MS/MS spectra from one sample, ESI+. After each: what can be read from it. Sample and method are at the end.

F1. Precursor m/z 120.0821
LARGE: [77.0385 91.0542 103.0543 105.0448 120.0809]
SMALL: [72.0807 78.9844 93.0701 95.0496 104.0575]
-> Composition C8H10N+; not identified further. RT = 15.7 min.
Peaks: 77.0385 C6H5+ (C2H5N lost) | 91.0542 C7H7+ (CH3N lost) | 93.0701 C7H9+ (HCN lost) | 103.0543 C8H7+ (NH3 lost) | 120.0809 C8H10N+ (precursor)

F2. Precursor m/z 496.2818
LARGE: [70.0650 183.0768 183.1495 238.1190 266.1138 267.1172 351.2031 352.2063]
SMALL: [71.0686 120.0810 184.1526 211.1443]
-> Ion C23H38N5O7+, likely [M+H]+ of C23H37N5O7; structure open. RT = 15.7 min.
Candidates for C23H37N5O7 [M+H]+, with the chance of each: CCC(C)C(NC(=O)C1CCCN1C(=O)CNC(=O)C1CCC(=O)N1)C(=O)NC(C(=O)O)C(C)C (in silico) (0.08) | CC(C)CC(NC(=O)C1CCCN1C(=O)CNC(=O)C1CCC(=O)N1)C(=O)NC(C(=O)O)C(C)C (in silico) (0.06) | other (0.86)
Peaks: 70.0650 C4H8N+ | 183.0768 C8H11N2O3+ | 183.1495 C10H19N2O+ | 211.1443 C11H19N2O2+ | 238.1190 C11H16N3O3+ | 266.1138 C12H16N3O4+ | 351.2031 C17H27N4O4+

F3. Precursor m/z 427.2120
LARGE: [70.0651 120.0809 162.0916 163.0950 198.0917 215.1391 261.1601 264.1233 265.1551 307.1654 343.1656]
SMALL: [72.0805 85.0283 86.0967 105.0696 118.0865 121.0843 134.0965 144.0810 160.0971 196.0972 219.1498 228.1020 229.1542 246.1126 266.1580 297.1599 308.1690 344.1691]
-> Ion C20H31N2O8+, likely [M+H]+ of C20H30N2O8; structure open. RT = 16.1 min.
Peaks: 70.0651 C4H8N+ | 72.0805 C4H10N+ | 85.0283 C4H5O2+ | 86.0967 C5H12N+ | 120.0809 C8H10N+ | 134.0965 C9H12N+ | 144.0810 C10H10N+ | 162.0916 C10H12NO+ | 196.0972 C10H14NO3+ | 198.0917 C13H12NO+ | 215.1391 C10H19N2O3+ | 219.1498 C13H19N2O+ | 228.1020 C14H14NO2+ | 246.1126 C14H16NO3+ | 261.1601 C15H21N2O2+ | 264.1233 C14H18NO4+ | 265.1551 C14H21N2O3+ | 297.1599 C18H21N2O2+ | 307.1654 C16H23N2O4+ | 343.1656 C19H23N2O4+ (CH8O4 lost)

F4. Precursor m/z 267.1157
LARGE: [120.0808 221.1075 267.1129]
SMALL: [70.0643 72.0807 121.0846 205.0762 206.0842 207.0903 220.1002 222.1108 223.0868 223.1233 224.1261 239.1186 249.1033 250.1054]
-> Ion C16H15N2O2+, likely [M+H]+ of C16H14N2O2; structure open. RT = 15.5 min.
Peaks: 70.0643 C4H8N+ | 120.0808 C8H10N+ | 205.0762 C14H9N2+ (C2H6O2 lost) | 220.1002 C15H12N2+• | 221.1075 C15H13N2+ (CH2O2 lost) | 223.0868 C14H11N2O+ (C2H4O lost) | 223.1233 C15H15N2+ (CO2 lost) | 239.1186 C15H15N2O+ (CO lost) | 249.1033 C16H13N2O+ (H2O lost) | 267.1129 C16H15N2O2+ (precursor)

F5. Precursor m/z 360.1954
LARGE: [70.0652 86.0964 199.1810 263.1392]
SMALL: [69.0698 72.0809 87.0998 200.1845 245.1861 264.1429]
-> Composition C19H26N3O4+; not identified further. Likely class: Polypeptides. May be an in-source fragment. RT = 16.1 min.
Peaks: 70.0652 C4H8N+ | 72.0809 C4H10N+ | 86.0964 C5H12N+ | 263.1392 C14H19N2O3+ (C5H7NO lost)

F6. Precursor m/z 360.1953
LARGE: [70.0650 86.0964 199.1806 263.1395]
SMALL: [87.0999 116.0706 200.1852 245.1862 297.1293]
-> Composition C19H26N3O4+; not identified further. Likely class: Polypeptides. May be an in-source fragment. RT = 16.1 min.
Peaks: 70.0650 C4H8N+ | 86.0964 C5H12N+ | 263.1395 C14H19N2O3+ (C5H7NO lost)

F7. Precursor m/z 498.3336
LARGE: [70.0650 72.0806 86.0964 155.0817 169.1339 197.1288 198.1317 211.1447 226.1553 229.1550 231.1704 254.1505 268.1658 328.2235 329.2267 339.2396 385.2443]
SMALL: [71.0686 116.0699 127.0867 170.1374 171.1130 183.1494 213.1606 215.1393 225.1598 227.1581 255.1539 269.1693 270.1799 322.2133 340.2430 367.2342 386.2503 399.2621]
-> Ion C24H44N5O6+, likely [M+H]+ of C24H43N5O6; structure open. Likely class: Polypeptides. RT = 16.0 min.
Peaks: 70.0650 C4H8N+ | 72.0806 C4H10N+ | 86.0964 C5H12N+ | 127.0867 C6H11N2O+ | 155.0817 C7H11N2O2+ | 169.1339 C9H17N2O+ | 183.1494 C10H19N2O+ | 197.1288 C10H17N2O2+ | 211.1447 C11H19N2O2+ | 215.1393 C10H19N2O3+ | 225.1598 C12H21N2O2+ | 226.1553 C11H20N3O2+ | 229.1550 C11H21N2O3+ | 231.1704 C11H23N2O3+ | 254.1505 C12H20N3O3+ | 268.1658 C13H22N3O3+ | 328.2235 C16H30N3O4+ | 339.2396 C17H31N4O3+ | 367.2342 C18H31N4O4+ | 385.2443 C18H33N4O5+

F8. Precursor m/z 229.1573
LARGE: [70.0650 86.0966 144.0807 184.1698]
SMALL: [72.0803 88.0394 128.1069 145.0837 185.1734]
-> Ion C11H21N2O3+, likely [M+H]+ of C11H20N2O3; structure open. Likely class: Carboxylic acids and derivatives. RT = 15.9 min.
Peaks: 70.0650 C4H8N+ | 86.0966 C5H12N+ | 88.0394 C3H6NO2+ | 128.1069 C7H14NO+ | 144.0807 C10H10N+ (CH11NO3 lost)

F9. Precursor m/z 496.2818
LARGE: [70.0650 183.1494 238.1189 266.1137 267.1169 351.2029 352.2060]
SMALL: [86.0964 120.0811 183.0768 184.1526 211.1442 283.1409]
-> Ion C23H38N5O7+, likely [M+H]+ of C23H37N5O7; structure open. Likely class: Polypeptides. RT = 15.6 min.
Candidates for C23H37N5O7 [M+H]+, with the chance of each: CCC(C)C(NC(=O)C1CCCN1C(=O)CNC(=O)C1CCC(=O)N1)C(=O)NC(C(=O)O)C(C)C (in silico) (0.08) | CC(C)CC(NC(=O)C1CCCN1C(=O)CNC(=O)C1CCC(=O)N1)C(=O)NC(C(=O)O)C(C)C (in silico) (0.06) | other (0.86)
Peaks: 70.0650 C4H8N+ | 183.0768 C8H11N2O3+ | 183.1494 C10H19N2O+ | 211.1442 C11H19N2O2+ | 238.1189 C11H16N3O3+ | 266.1137 C12H16N3O4+ | 351.2029 C17H27N4O4+

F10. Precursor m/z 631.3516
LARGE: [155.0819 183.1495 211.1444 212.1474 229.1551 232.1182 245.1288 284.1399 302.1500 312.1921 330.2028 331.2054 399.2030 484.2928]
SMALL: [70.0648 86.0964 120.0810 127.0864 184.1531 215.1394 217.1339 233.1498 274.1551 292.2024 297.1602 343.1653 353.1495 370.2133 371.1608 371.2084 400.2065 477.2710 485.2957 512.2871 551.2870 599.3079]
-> Ion C31H47N6O8+, likely [M+H]+ of C31H46N6O8; structure open. Likely class: Polypeptides. RT = 15.4 min.
Peaks: 70.0648 C4H8N+ | 120.0810 C8H10N+ | 127.0864 C6H11N2O+ | 155.0819 C7H11N2O2+ | 183.1495 C10H19N2O+ | 211.1444 C11H19N2O2+ | 217.1339 C13H17N2O+ | 229.1551 C11H21N2O3+ | 232.1182 C10H18NO5+ | 233.1498 C10H21N2O4+ | 245.1288 C14H17N2O2+ | 274.1551 C15H20N3O2+ | 284.1399 C16H18N3O2+ | 297.1602 C18H21N2O2+ | 302.1500 C16H20N3O3+ | 312.1921 C15H26N3O4+ | 330.2028 C15H28N3O5+ | 343.1653 C19H23N2O4+ | 353.1495 C20H21N2O4+ | 370.2133 C21H28N3O3+ | 371.1608 C20H23N2O5+ | 371.2084 C20H27N4O3+ | 477.2710 C24H37N4O6+ | 512.2871 C27H38N5O5+ | 551.2870 C30H39N4O6+ (CH8N2O2 lost)

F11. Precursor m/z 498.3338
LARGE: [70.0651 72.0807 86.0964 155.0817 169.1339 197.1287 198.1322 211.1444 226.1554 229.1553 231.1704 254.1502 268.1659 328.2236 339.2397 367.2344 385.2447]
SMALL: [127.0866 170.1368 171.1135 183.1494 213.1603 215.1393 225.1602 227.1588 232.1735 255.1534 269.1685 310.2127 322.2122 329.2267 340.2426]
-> Ion C24H44N5O6+, likely [M+H]+ of C24H43N5O6; structure open. Likely class: Polypeptides. RT = 16.0 min.
Peaks: 70.0651 C4H8N+ | 72.0807 C4H10N+ | 86.0964 C5H12N+ | 127.0866 C6H11N2O+ | 155.0817 C7H11N2O2+ | 169.1339 C9H17N2O+ | 183.1494 C10H19N2O+ | 197.1287 C10H17N2O2+ | 211.1444 C11H19N2O2+ | 213.1603 C11H21N2O2+ | 215.1393 C10H19N2O3+ | 226.1554 C11H20N3O2+ | 229.1553 C11H21N2O3+ | 231.1704 C11H23N2O3+ | 254.1502 C12H20N3O3+ | 268.1659 C13H22N3O3+ | 310.2127 C16H28N3O3+ | 328.2236 C16H30N3O4+ | 339.2397 C17H31N4O3+ | 367.2344 C18H31N4O4+ | 385.2447 C18H33N4O5+

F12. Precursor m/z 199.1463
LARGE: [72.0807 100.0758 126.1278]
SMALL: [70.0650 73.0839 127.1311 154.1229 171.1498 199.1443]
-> Composition C10H19N2O2+; not identified further. RT = 15.3 min.
Peaks: 70.0650 C4H8N+ | 72.0807 C4H10N+ | 100.0758 C5H10NO+ (C5H9NO lost) | 126.1278 C8H16N+ (C2H3NO2 lost) | 199.1443 C10H19N2O2+ (precursor)

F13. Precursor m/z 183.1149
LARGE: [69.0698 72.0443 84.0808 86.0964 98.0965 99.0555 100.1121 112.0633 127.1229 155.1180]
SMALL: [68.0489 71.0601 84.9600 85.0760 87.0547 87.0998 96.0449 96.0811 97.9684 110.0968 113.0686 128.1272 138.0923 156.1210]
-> Composition C9H15N2O2+; not identified further. Likely class: Carboxylic acids and derivatives. RT = 15.5 min.
Candidates for C9H14N2O2 [M+H]+, with the chance of each: Cyclo(dehydroala-Leu), C=C1NC(=O)C(CC(C)C)NC1=O (0.22) | Cyclo-(dehydroAla-Ile), C=C1NC(=O)C(C(C)CC)NC1=O (0.04) | other (0.74)
Peaks: 69.0698 C5H9+ | 72.0443 C3H6NO+ | 84.0808 C5H10N+ (C4H5NO2 lost) | 85.0760 C4H9N2+ (C5H6O2 lost) | 86.0964 C5H12N+ (C4H3NO2 lost) | 87.0547 C3H7N2O+ (C6H8O lost) | 96.0811 C6H10N+ (C3H5NO2 lost) | 98.0965 C6H12N+ (C3H3NO2 lost) | 99.0555 C4H7N2O+ (C5H8O lost) | 100.1121 C6H14N+ (C3HNO2 lost) | 110.0968 C7H12N+ (C2H3NO2 lost) | 127.1229 C7H15N2+ (C2O2 lost) | 155.1180 C8H15N2O+ (CO lost)

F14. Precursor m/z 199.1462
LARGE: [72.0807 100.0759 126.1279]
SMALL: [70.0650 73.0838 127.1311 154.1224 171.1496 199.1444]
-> Composition C10H19N2O2+; not identified further. Likely class: Carboxylic acids and derivatives. RT = 15.2 min.
Peaks: 70.0650 C4H8N+ | 72.0807 C4H10N+ | 100.0759 C5H10NO+ (C5H9NO lost) | 126.1279 C8H16N+ (C2H3NO2 lost) | 199.1444 C10H19N2O2+ (precursor)

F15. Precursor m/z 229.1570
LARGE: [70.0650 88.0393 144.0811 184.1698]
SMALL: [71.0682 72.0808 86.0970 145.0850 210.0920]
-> Ion C11H21N2O3+, likely [M+H]+ of C11H20N2O3; structure open. RT = 16.0 min.
Peaks: 70.0650 C4H8N+ | 86.0970 C5H12N+ | 88.0393 C3H6NO2+ | 144.0811 C10H10N+ (CH11NO3 lost)

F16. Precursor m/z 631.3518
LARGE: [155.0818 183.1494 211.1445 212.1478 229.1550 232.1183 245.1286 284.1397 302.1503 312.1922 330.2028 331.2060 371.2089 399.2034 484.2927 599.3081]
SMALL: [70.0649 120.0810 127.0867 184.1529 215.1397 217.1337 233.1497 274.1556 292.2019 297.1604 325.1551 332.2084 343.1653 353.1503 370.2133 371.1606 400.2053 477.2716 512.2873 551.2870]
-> Ion C31H47N6O8+, likely [M+H]+ of C31H46N6O8; structure open. Likely class: Polypeptides. RT = 15.4 min.
Peaks: 70.0649 C4H8N+ | 120.0810 C8H10N+ | 127.0867 C6H11N2O+ | 155.0818 C7H11N2O2+ | 183.1494 C10H19N2O+ | 211.1445 C11H19N2O2+ | 217.1337 C13H17N2O+ | 229.1550 C11H21N2O3+ | 232.1183 C10H18NO5+ | 233.1497 C10H21N2O4+ | 245.1286 C14H17N2O2+ | 274.1556 C15H20N3O2+ | 284.1397 C16H18N3O2+ | 297.1604 C18H21N2O2+ | 302.1503 C16H20N3O3+ | 312.1922 C15H26N3O4+ | 330.2028 C15H28N3O5+ | 343.1653 C19H23N2O4+ | 353.1503 C20H21N2O4+ | 370.2133 C21H28N3O3+ | 371.1606 C20H23N2O5+ | 371.2089 C20H27N4O3+ | 477.2716 C24H37N4O6+ | 512.2873 C27H38N5O5+ | 551.2870 C30H39N4O6+ (CH8N2O2 lost)

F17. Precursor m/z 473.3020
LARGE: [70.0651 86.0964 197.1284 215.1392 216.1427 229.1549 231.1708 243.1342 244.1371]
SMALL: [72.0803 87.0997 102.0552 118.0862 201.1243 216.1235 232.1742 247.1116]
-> Composition C22H41N4O7+; not identified further. RT = 15.3 min.
Peaks: 70.0651 C4H8N+ | 86.0964 C5H12N+ | 118.0862 C5H12NO2+ | 197.1284 C10H17N2O2+ | 201.1243 C9H17N2O3+ | 215.1392 C10H19N2O3+ | 229.1549 C11H21N2O3+ | 231.1708 C11H23N2O3+ | 243.1342 C11H19N2O4+

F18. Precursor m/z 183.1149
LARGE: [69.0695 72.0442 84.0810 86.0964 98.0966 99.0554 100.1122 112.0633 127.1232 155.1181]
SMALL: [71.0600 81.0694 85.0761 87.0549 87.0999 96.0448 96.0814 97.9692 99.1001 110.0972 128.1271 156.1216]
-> Composition C9H15N2O2+; not identified further. Likely class: Carboxylic acids and derivatives. RT = 15.6 min.
Candidates for C9H14N2O2 [M+H]+, with the chance of each: Cyclo(dehydroala-Leu), C=C1NC(=O)C(CC(C)C)NC1=O (0.22) | Cyclo-(dehydroAla-Ile), C=C1NC(=O)C(C(C)CC)NC1=O (0.04) | other (0.74)
Peaks: 69.0695 C5H9+ | 71.0600 C3H7N2+ | 72.0442 C3H6NO+ | 84.0810 C5H10N+ (C4H5NO2 lost) | 85.0761 C4H9N2+ (C5H6O2 lost) | 86.0964 C5H12N+ (C4H3NO2 lost) | 96.0814 C6H10N+ (C3H5NO2 lost) | 98.0966 C6H12N+ (C3H3NO2 lost) | 99.0554 C4H7N2O+ (C5H8O lost) | 100.1122 C6H14N+ (C3HNO2 lost) | 110.0972 C7H12N+ (C2H3NO2 lost) | 127.1232 C7H15N2+ (C2O2 lost) | 155.1181 C8H15N2O+ (CO lost)

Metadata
Instrument: maXis
Preparation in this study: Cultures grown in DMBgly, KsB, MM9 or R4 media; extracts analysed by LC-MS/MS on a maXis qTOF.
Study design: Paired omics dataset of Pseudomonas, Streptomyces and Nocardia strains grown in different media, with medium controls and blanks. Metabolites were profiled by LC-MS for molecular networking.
Sample: medium: MM9; run type: medium control
Dataset: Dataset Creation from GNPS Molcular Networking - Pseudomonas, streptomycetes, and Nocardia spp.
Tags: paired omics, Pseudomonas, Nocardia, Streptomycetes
